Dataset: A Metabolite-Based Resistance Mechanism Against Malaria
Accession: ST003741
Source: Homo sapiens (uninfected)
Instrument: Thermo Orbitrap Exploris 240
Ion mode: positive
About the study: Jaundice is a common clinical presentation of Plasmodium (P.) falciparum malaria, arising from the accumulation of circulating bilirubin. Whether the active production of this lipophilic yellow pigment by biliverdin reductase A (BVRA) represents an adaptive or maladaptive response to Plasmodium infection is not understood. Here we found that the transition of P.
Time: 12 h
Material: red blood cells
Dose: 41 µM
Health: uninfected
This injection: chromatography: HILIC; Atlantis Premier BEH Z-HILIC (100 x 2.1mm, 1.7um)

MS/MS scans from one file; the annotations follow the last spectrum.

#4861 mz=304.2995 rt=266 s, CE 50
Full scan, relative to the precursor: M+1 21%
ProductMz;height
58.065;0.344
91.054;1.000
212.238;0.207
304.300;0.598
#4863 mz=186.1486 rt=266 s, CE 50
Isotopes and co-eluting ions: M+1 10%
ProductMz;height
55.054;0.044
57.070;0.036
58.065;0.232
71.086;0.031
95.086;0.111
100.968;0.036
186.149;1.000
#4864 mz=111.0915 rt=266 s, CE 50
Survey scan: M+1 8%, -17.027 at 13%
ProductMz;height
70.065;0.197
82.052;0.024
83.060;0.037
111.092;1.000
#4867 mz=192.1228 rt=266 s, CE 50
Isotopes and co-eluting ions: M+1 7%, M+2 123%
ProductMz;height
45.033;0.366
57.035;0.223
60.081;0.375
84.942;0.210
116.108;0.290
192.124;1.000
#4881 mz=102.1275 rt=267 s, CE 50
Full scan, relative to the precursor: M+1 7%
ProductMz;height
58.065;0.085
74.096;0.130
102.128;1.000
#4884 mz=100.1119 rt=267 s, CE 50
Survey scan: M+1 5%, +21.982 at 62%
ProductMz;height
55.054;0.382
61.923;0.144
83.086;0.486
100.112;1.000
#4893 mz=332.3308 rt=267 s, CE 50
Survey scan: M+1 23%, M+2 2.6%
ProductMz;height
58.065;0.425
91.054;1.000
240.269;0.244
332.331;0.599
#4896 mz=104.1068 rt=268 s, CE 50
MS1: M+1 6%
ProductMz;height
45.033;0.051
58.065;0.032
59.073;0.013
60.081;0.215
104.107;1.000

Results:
4861 (304.2995): The ion is C21H38N+. Class: Benzene and substituted derivatives.
Peak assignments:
  304.300 = C21H38N+ (precursor)
  212.238 = C14H30N+
  91.054 = C7H7+
  58.065 = C3H8N+
4863 (186.1486): The ion is C10H20NO2+.
Peak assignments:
  186.149 = C10H20NO2+ (precursor)
  95.086 = C7H11+
  71.086 = C5H11+
  58.065 = C3H8N+
  57.070 = C4H9+
  55.054 = C4H7+
4864 (111.0915): The ion is C6H11N2+.
Peak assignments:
  111.092 = C6H11N2+ (precursor)
  83.060 = C4H7N2+
  70.065 = C4H8N+
4867 (192.1228): The ion is C8H18NO4+.
Peak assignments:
  192.124 = C8H18NO4+ (precursor)
  60.081 = C3H10N+
  45.033 = C2H5O+
4881 (102.1275): C6H16N+; most likely C6H15N as [M+H]+. No structure assigned. Class: Organonitrogen compounds.
Peak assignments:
  102.128 = C6H16N+ (precursor)
  74.096 = C4H12N+
  58.065 = C3H8N+
Possible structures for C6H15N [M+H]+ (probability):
  Triethylamine, CCN(CC)CC, p=0.45
  none of these, p=0.55
4884 (100.1119): The ion is C6H14N+.
Peak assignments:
  100.112 = C6H14N+ (precursor)
  83.086 = C6H11+
  55.054 = C4H7+
4893 (332.3308): Benzyl-dimethyl-tetradecylammonium, CCCCCCCCCCCCCC[N+](C)(C)Cc1ccccc1 or a close isomer (C23H42N, [M]+). Class: Benzene and substituted derivatives. Estimated probability 0.97.
Peak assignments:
  332.331 = C23H42N+ (precursor)
  240.269 = C16H34N+
  91.054 = C7H7+
  58.065 = C3H8N+
Possible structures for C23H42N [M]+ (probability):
  Benzyl-dimethyl-tetradecylammonium, CCCCCCCCCCCCCC[N+](C)(C)Cc1ccccc1, p=0.97
  none of these, p=0.03
4896 (104.1068): C5H14NO, seen as [M]+; assigned to Choline, C[N+](C)(C)CCO. Class: Organonitrogen compounds. Estimated probability 0.95.
Peak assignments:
  104.107 = C5H14NO+ (precursor)
  60.081 = C3H10N+ protonated trimethylamine
  58.065 = C3H8N+ dimethyliminium
  45.033 = C2H5O+
Possible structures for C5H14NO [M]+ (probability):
  Choline, C[N+](C)(C)CCO, p=0.95
  none of these, p=0.05
